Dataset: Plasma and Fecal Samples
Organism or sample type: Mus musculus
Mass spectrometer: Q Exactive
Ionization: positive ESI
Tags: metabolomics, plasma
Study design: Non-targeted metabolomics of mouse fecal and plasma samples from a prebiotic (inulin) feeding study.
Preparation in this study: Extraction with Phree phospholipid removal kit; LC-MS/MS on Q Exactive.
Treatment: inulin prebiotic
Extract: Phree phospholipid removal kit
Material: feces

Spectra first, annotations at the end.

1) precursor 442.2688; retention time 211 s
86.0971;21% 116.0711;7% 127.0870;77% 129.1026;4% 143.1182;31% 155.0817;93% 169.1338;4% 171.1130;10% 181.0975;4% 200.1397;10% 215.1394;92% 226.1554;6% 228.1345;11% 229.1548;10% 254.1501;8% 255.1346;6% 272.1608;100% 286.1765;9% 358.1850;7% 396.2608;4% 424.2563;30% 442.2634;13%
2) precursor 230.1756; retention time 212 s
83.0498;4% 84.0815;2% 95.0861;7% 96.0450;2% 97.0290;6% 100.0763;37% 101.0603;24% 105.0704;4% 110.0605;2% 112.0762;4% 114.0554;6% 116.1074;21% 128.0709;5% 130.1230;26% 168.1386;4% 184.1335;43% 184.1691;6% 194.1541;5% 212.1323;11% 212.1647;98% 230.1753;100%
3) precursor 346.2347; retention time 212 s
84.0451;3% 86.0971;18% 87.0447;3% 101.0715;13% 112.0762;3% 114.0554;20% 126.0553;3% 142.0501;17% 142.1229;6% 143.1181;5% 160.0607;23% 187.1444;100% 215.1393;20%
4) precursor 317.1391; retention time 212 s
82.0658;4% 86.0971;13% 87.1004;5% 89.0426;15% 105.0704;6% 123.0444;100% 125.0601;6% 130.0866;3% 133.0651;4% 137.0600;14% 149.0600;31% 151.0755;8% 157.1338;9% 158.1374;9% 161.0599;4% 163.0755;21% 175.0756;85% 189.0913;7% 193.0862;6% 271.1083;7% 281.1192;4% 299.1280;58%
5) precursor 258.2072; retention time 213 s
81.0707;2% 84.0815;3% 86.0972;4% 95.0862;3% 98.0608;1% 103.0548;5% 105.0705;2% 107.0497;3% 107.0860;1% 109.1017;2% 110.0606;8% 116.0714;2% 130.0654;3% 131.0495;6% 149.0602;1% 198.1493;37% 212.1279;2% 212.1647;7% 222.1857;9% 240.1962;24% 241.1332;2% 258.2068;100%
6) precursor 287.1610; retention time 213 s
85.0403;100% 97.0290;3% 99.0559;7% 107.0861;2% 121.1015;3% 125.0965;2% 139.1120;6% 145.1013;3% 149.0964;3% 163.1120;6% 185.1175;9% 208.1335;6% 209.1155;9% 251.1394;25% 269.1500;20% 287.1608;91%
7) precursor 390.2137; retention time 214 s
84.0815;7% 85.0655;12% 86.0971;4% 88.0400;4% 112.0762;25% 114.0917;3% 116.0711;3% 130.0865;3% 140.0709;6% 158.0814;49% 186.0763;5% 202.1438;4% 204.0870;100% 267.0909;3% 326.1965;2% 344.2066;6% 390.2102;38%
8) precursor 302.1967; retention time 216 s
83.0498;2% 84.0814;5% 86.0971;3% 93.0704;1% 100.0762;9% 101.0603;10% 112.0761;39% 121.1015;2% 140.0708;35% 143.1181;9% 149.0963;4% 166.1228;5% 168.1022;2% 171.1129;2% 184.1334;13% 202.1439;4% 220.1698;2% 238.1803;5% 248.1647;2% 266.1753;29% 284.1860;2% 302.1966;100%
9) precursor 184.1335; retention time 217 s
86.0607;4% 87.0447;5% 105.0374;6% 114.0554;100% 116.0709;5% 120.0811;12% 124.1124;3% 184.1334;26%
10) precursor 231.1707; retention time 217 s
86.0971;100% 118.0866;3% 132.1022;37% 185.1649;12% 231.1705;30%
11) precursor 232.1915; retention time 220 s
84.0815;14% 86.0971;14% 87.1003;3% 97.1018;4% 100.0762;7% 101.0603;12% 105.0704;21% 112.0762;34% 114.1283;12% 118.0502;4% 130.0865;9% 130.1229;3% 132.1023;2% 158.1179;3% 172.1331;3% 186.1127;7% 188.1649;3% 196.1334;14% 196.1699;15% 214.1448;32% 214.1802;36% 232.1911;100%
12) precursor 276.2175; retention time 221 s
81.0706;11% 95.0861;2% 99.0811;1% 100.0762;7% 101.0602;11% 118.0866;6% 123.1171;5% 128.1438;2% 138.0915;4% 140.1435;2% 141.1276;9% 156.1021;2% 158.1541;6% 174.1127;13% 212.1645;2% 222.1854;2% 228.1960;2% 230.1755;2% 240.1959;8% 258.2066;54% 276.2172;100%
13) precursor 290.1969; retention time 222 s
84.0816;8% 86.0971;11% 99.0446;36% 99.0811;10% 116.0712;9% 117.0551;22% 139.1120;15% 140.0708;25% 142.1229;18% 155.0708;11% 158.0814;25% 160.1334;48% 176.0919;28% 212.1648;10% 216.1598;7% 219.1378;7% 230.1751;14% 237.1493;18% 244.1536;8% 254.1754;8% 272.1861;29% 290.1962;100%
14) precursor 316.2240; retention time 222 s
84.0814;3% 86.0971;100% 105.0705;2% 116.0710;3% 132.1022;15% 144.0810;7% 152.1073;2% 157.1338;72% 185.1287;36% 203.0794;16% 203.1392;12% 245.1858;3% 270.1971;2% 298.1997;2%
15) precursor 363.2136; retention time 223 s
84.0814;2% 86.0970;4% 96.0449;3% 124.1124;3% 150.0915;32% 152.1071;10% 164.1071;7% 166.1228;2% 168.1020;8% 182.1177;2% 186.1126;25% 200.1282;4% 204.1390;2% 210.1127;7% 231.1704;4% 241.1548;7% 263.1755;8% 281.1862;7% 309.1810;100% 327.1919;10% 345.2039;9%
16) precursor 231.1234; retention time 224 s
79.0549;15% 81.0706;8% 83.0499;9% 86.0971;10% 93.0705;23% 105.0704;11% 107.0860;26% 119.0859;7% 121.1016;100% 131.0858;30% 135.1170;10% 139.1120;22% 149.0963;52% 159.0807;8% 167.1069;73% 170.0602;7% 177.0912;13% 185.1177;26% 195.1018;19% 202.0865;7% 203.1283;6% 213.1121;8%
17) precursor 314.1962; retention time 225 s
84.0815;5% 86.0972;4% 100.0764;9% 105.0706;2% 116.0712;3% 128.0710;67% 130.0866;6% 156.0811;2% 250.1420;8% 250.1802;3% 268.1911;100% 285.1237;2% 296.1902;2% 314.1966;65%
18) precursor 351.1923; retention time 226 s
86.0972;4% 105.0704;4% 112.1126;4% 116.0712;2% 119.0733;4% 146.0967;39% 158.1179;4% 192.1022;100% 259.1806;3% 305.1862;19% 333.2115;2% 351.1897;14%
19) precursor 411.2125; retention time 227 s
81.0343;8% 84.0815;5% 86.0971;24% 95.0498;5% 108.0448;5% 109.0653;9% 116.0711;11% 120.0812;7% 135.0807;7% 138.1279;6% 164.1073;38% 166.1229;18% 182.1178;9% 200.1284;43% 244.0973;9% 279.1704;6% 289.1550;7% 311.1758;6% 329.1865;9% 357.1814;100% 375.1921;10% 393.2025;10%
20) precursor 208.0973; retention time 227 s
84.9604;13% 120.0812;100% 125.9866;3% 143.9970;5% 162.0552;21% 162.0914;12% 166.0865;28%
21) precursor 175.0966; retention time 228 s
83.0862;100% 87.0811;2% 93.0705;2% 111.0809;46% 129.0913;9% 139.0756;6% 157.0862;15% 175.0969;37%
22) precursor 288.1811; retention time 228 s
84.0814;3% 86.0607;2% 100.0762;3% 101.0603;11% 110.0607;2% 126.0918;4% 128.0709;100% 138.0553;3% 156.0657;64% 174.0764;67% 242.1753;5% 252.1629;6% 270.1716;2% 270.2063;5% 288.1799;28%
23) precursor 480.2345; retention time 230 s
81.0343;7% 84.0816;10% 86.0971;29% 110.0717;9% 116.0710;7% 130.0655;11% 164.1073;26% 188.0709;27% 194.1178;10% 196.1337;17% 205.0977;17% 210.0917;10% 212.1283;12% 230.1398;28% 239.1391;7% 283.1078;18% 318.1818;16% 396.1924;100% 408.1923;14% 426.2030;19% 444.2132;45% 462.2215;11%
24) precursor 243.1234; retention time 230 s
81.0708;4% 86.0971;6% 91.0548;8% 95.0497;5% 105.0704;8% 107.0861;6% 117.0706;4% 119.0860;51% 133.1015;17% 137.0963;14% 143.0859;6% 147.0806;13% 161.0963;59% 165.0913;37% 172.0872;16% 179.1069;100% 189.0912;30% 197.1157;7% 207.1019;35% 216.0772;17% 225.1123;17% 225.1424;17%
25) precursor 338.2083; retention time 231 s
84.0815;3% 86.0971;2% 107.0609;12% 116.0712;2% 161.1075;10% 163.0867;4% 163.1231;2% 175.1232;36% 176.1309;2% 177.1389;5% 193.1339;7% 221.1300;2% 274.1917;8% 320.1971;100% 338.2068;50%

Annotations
1 (442.2688): Likely formula C20H35N5O6 ([M+H]+, ion C20H36N5O6+). Class: Polypeptides.
Peak assignments: 442.2634 C20H36N5O6+ precursor; 424.2563 C20H34N5O5+ loss of H2O; 396.2608 C19H34N5O4+ loss of CH2O2; 286.1765 C13H24N3O4+; 272.1608 C12H22N3O4+; 255.1346 C12H19N2O4+; 254.1501 C12H20N3O3+; 229.1548 C11H21N2O3+; 228.1345 C10H18N3O3+; 226.1554 C11H20N3O2+; 215.1394 C10H19N2O3+; 200.1397 C9H18N3O2+; 181.0975 C9H13N2O2+; 171.1130 C8H15N2O2+; 169.1338 C9H17N2O+; 155.0817 C7H11N2O2+; 143.1182 C7H15N2O+; 129.1026 C6H13N2O+; 127.0870 C6H11N2O+; 116.0711 C5H10NO2+; 86.0971 C5H12N+
2 (230.1756): Composition C12H24NO3+; not identified further.
Peak assignments: 230.1753 C12H24NO3+ precursor; 212.1647 C12H22NO2+ loss of H2O; 194.1541 C12H20NO+ loss of 2 H2O; 184.1335 C10H18NO2+ loss of C2H6O; 130.1230 C7H16NO+; 128.0709 C6H10NO2+; 116.1074 C6H14NO+; 114.0554 C5H8NO2+; 101.0603 C5H9O2+; 100.0763 C5H10NO+; 97.0290 C5H5O2+; 95.0861 C7H11+; 83.0498 C5H7O+
3 (346.2347): Likely formula C16H31N3O5 ([M+H]+, ion C16H32N3O5+). Class: Polypeptides.
Peak assignments: 215.1393 C10H19N2O3+; 187.1444 C9H19N2O2+; 160.0607 C6H10NO4+; 143.1181 C7H15N2O+; 142.1229 C8H16NO+; 142.0501 C6H8NO3+; 114.0554 C5H8NO2+; 101.0715 C4H9N2O+; 86.0971 C5H12N+
4 (317.1391): Formula only (level 4): ion C18H21O5+; adduct uncertain.
Peak assignments: 299.1280 C18H19O4+ loss of H2O; 193.0862 C11H13O3+; 189.0913 C12H13O2+; 175.0756 C11H11O2+; 163.0755 C10H11O2+; 161.0599 C10H9O2+; 151.0755 C9H11O2+; 149.0600 C9H9O2+; 137.0600 C8H9O2+; 133.0651 C9H9O+; 125.0601 C7H9O2+; 123.0444 C7H7O2+; 105.0704 C8H9+
5 (258.2072): Likely formula C14H27NO3 ([M+H]+, ion C14H28NO3+).
Peak assignments: 258.2068 C14H28NO3+ precursor; 240.1962 C14H26NO2+ loss of H2O; 222.1857 C14H24NO+ loss of 2 H2O; 212.1647 C12H22NO2+ loss of C2H6O; 198.1493 C11H20NO2+ loss of C3H8O; 116.0714 C5H10NO2+; 110.0606 C6H8NO+; 109.1017 C8H13+; 107.0497 C7H7O+; 105.0705 C8H9+; 103.0548 C8H7+; 95.0862 C7H11+; 86.0972 C5H12N+; 84.0815 C5H10N+; 81.0707 C6H9+
Candidates for C14H27NO3 [M+H]+, with the chance of each: CC1NC(CCCCCCCC(=O)O)CCC1O (15%); other (85%)
6 (287.1610): Tentative composition C13H23N2O5+.
Peak assignments: 287.1608 C13H23N2O5+ precursor; 269.1500 C13H21N2O4+ loss of H2O; 251.1394 C13H19N2O3+ loss of 2 H2O; 208.1335 C12H18NO2+ loss of CH5NO3; 185.1175 C10H17O3+; 163.1120 C11H15O+; 139.1120 C9H15O+; 99.0559 C4H7N2O+; 85.0403 C3H5N2O+
7 (390.2137): Likely formula C18H31NO8 ([M+H]+, ion C18H32NO8+). Class: Carboxylic acids and derivatives.
Peak assignments: 390.2102 C18H32NO8+ precursor; 344.2066 C17H30NO6+ loss of CH2O2; 204.0870 C8H14NO5+; 186.0763 C8H12NO4+; 158.0814 C7H12NO3+; 140.0709 C7H10NO2+; 112.0762 C6H10NO+; 88.0400 C3H6NO2+; 86.0971 C5H12N+; 85.0655 C5H9O+; 84.0815 C5H10N+
8 (302.1967): Likely formula C15H27NO5 ([M+H]+, ion C15H28NO5+).
Peak assignments: 302.1966 C15H28NO5+ precursor; 284.1860 C15H26NO4+ loss of H2O; 266.1753 C15H24NO3+ loss of 2 H2O; 248.1647 C15H22NO2+ loss of 3 H2O; 238.1803 C14H24NO2+ loss of CH2O2 + H2O; 220.1698 C14H22NO+ loss of CH6O4; 202.1439 C10H20NO3+; 184.1334 C10H18NO2+; 166.1228 C10H16NO+; 149.0963 C10H13O+; 140.0708 C7H10NO2+; 121.1015 C9H13+; 112.0761 C6H10NO+; 101.0603 C5H9O2+; 100.0762 C5H10NO+; 86.0971 C5H12N+; 84.0814 C5H10N+; 83.0498 C5H7O+
9 (184.1335): Composition C10H18NO2+; not identified further.
Peak assignments: 184.1334 C10H18NO2+ precursor; 120.0811 C8H10N+ loss of C2H8O2; 116.0709 C5H10NO2+ loss of C5H8; 114.0554 C5H8NO2+ loss of C5H10; 87.0447 C4H7O2+ loss of C6H11N
10 (231.1707): Composition C11H23N2O3+; not identified further. Class: Carboxylic acids and derivatives.
Peak assignments: 231.1705 C11H23N2O3+ precursor; 185.1649 C10H21N2O+ loss of CH2O2; 132.1022 C6H14NO2+ loss of C5H9NO; 86.0971 C5H12N+
11 (232.1915): Likely formula C12H25NO3 ([M+H]+, ion C12H26NO3+).
Peak assignments: 232.1911 C12H26NO3+ precursor; 214.1802 C12H24NO2+ loss of H2O; 196.1699 C12H22NO+ loss of 2 H2O; 188.1649 C10H22NO2+ loss of C2H4O; 172.1331 C9H18NO2+ loss of C3H8O; 158.1179 C8H16NO2+ loss of C4H10O; 132.1023 C6H14NO2+; 130.1229 C7H16NO+; 130.0865 C6H12NO2+; 118.0502 C4H8NO3+; 114.1283 C7H16N+; 112.0762 C6H10NO+; 105.0704 C8H9+; 101.0603 C5H9O2+; 100.0762 C5H10NO+; 97.1018 C7H13+; 86.0971 C5H12N+; 84.0815 C5H10N+
12 (276.2175): Likely formula C14H29NO4 ([M+H]+, ion C14H30NO4+).
Peak assignments: 276.2172 C14H30NO4+ precursor; 258.2066 C14H28NO3+ loss of H2O; 240.1959 C14H26NO2+ loss of 2 H2O; 230.1755 C12H24NO3+ loss of C2H6O; 228.1960 C13H26NO2+ loss of CH4O2; 174.1127 C8H16NO3+; 158.1541 C9H20NO+; 141.1276 C9H17O+; 140.1435 C9H18N+; 138.0915 C8H12NO+; 123.1171 C9H15+; 118.0866 C5H12NO2+; 101.0602 C5H9O2+; 100.0762 C5H10NO+; 95.0861 C7H11+; 81.0706 C6H9+
13 (290.1969): Composition C14H28NO5+; not identified further.
Peak assignments: 290.1962 C14H28NO5+ precursor; 272.1861 C14H26NO4+ loss of H2O; 254.1754 C14H24NO3+ loss of 2 H2O; 237.1493 C14H21O3+ loss of 2 H2O + NH3; 230.1751 C12H24NO3+ loss of C2H4O2; 219.1378 C14H19O2+ loss of H9NO3; 216.1598 C11H22NO3+ loss of C3H6O2; 212.1648 C12H22NO2+ loss of C2H6O3; 176.0919 C7H14NO4+; 160.1334 C8H18NO2+; 158.0814 C7H12NO3+; 155.0708 C8H11O3+; 142.1229 C8H16NO+; 140.0708 C7H10NO2+; 139.1120 C9H15O+; 117.0551 C5H9O3+; 116.0712 C5H10NO2+; 99.0811 C6H11O+; 99.0446 C5H7O2+; 86.0971 C5H12N+; 84.0816 C5H10N+
14 (316.2240): Likely formula C15H29N3O4 ([M+H]+, ion C15H30N3O4+).
Peak assignments: 203.1392 C9H19N2O3+; 185.1287 C9H17N2O2+; 157.1338 C8H17N2O+; 144.0810 C10H10N+; 132.1022 C6H14NO2+; 86.0971 C5H12N+
Candidates for C15H29N3O4 [M+H]+, with the chance of each: Leu-Ala-Leu, CC(C)CC(N)C(=O)NC(C)C(=O)NC(CC(C)C)C(=O)O (13%); other (87%)
15 (363.2136): Likely formula C16H30N2O7 ([M+H]+, ion C16H31N2O7+).
Peak assignments: 345.2039 C16H29N2O6+ loss of H2O; 327.1919 C16H27N2O5+ loss of 2 H2O; 309.1810 C16H25N2O4+ loss of 3 H2O; 281.1862 C15H25N2O3+ loss of CH6O4; 263.1755 C15H23N2O2+; 241.1548 C12H21N2O3+; 231.1704 C11H23N2O3+; 200.1282 C10H18NO3+; 186.1126 C9H16NO3+; 168.1020 C9H14NO2+; 164.1071 C10H14NO+; 152.1071 C9H14NO+; 150.0915 C9H12NO+; 86.0970 C5H12N+
16 (231.1234): Level 4: C11H18O5 | [M+H]+.
Peak assignments: 213.1121 C11H17O4+ loss of H2O; 203.1283 C10H19O4+ loss of CO; 195.1018 C11H15O3+ loss of 2 H2O; 185.1177 C10H17O3+ loss of CH2O2; 177.0912 C11H13O2+ loss of 3 H2O; 167.1069 C10H15O2+ loss of CH2O2 + H2O; 159.0807 C11H11O+ loss of H8O4; 149.0963 C10H13O+ loss of CH6O4; 139.1120 C9H15O+ loss of C2H4O4; 135.1170 C10H15+ loss of CH4O5; 131.0858 C10H11+; 121.1016 C9H13+; 119.0859 C9H11+; 107.0860 C8H11+; 105.0704 C8H9+; 93.0705 C7H9+; 83.0499 C5H7O+; 81.0706 C6H9+; 79.0549 C6H7+
17 (314.1962): Likely formula C16H27NO5 ([M+H]+, ion C16H28NO5+).
Peak assignments: 314.1966 C16H28NO5+ precursor; 268.1911 C15H26NO3+ loss of CH2O2; 130.0866 C6H12NO2+; 128.0710 C6H10NO2+; 100.0764 C5H10NO+; 86.0972 C5H12N+; 84.0815 C5H10N+
18 (351.1923): Likely formula C18H26N2O5 ([M+H]+, ion C18H27N2O5+). Class: Carboxylic acids and derivatives.
Peak assignments: 351.1897 C18H27N2O5+ precursor; 305.1862 C17H25N2O3+ loss of CH2O2; 192.1022 C11H14NO2+; 146.0967 C10H12N+; 112.1126 C7H14N+; 105.0704 C8H9+
Candidates for C18H26N2O5 [M+H]+, with the chance of each: CC(C)CC(NC(=O)C(C)NC(Cc1ccccc1)C(=O)O)C(=O)O (in silico) (7%); CCC(C)C(NC(=O)C(C)NC(Cc1ccccc1)C(=O)O)C(=O)O (in silico) (6%); other (87%)
19 (411.2125): Likely formula C20H30N2O7 ([M+H]+, ion C20H31N2O7+). Class: Carboxylic acids and derivatives.
Peak assignments: 393.2025 C20H29N2O6+ loss of H2O; 375.1921 C20H27N2O5+ loss of 2 H2O; 357.1814 C20H25N2O4+ loss of 3 H2O; 329.1865 C19H25N2O3+ loss of CH6O4; 311.1758 C19H23N2O2+; 289.1550 C16H21N2O3+; 279.1704 C15H23N2O3+; 200.1284 C10H18NO3+; 182.1178 C10H16NO2+; 166.1229 C10H16NO+; 164.1073 C10H14NO+; 138.1279 C9H16N+; 135.0807 C9H11O+; 120.0812 C8H10N+; 116.0711 C5H10NO2+; 109.0653 C7H9O+; 108.0448 C6H6NO+; 95.0498 C6H7O+; 86.0971 C5H12N+; 84.0815 C5H10N+; 81.0343 C5H5O+
20 (208.0973): [M+H]+, C11H13NO3, CC(=O)NC(Cc1ccccc1)C(=O)O, N-acetylphenylalanine [level 2]. Class: Organic acids and derivatives > Carboxylic acids and derivatives.
Peak assignments: 166.0865 C9H12NO2+ loss of C2H2O; 162.0914 C10H12NO+ loss of CH2O2; 120.0812 C8H10N+ phenylalanine immonium
21 (175.0966): [M+H]+ of Suberic acid (C8H14O4); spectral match. O=C(O)CCCCCCC(=O)O. Compound class: Lipids and lipid-like molecules / Fatty Acyls.
Peak assignments: 175.0969 C8H15O4+ precursor; 157.0862 C8H13O3+ loss of H2O; 139.0756 C8H11O2+ loss of 2 H2O; 129.0913 C7H13O2+ loss of CH2O2; 111.0809 C7H11O+ loss of CH2O2 + H2O; 93.0705 C7H9+ loss of CH6O4; 87.0811 C5H11O+ loss of C3H4O3; 83.0862 C6H11+ loss of C2H4O4
22 (288.1811): Likely formula C14H25NO5 ([M+H]+, ion C14H26NO5+). Class: Carboxylic acids and derivatives.
Peak assignments: 288.1799 C14H26NO5+ precursor; 242.1753 C13H24NO3+ loss of CH2O2; 174.0764 C7H12NO4+; 156.0657 C7H10NO3+; 128.0709 C6H10NO2+; 126.0918 C7H12NO+; 101.0603 C5H9O2+
23 (480.2345): Likely formula C23H33N3O8 ([M+H]+, ion C23H34N3O8+). Class: Carboxylic acids and derivatives.
Peak assignments: 444.2132 C23H30N3O6+ loss of 2 H2O; 426.2030 C23H28N3O5+ loss of 3 H2O; 408.1923 C23H26N3O4+ loss of H8O4; 396.1924 C22H26N3O4+ loss of CH8O4; 318.1818 C17H24N3O3+; 239.1391 C12H19N2O3+; 230.1398 C11H20NO4+; 212.1283 C11H18NO3+; 210.0917 C14H12NO+; 205.0977 C11H13N2O2+; 196.1337 C11H18NO2+; 194.1178 C11H16NO2+; 188.0709 C11H10NO2+; 164.1073 C10H14NO+; 130.0655 C9H8N+; 116.0710 C5H10NO2+; 110.0717 C5H8N3+; 86.0971 C5H12N+; 84.0816 C5H10N+; 81.0343 C5H5O+
Candidates for C23H33N3O8 [M+H]+, with the chance of each: CC(C)CC(NCC(=O)C(O)C(O)C(O)CO)C(=O)NC(Cc1c[nH]c2ccccc12)C(=O)O (in silico) (12%); other (88%)
24 (243.1234): Likely formula C12H18O5 ([M+H]+, ion C12H19O5+).
Peak assignments: 225.1123 C12H17O4+ loss of H2O; 207.1019 C12H15O3+ loss of 2 H2O; 189.0912 C12H13O2+ loss of 3 H2O; 179.1069 C11H15O2+ loss of CH2O2 + H2O; 165.0913 C10H13O2+ loss of C2H6O3; 161.0963 C11H13O+ loss of CH6O4; 147.0806 C10H11O+ loss of C2H8O4; 143.0859 C11H11+; 137.0963 C9H13O+; 133.1015 C10H13+; 119.0860 C9H11+; 117.0706 C9H9+; 107.0861 C8H11+; 105.0704 C8H9+; 95.0497 C6H7O+; 91.0548 C7H7+; 81.0708 C6H9+
25 (338.2083): Likely formula C17H27N3O4 ([M+H]+, ion C17H28N3O4+). Class: Carboxylic acids and derivatives.
Peak assignments: 338.2068 C17H28N3O4+ precursor; 320.1971 C17H26N3O3+ loss of H2O; 274.1917 C16H24N3O+ loss of CH2O2 + H2O; 193.1339 C11H17N2O+; 177.1389 C11H17N2+; 175.1232 C11H15N2+; 161.1075 C10H13N2+; 107.0609 C6H7N2+
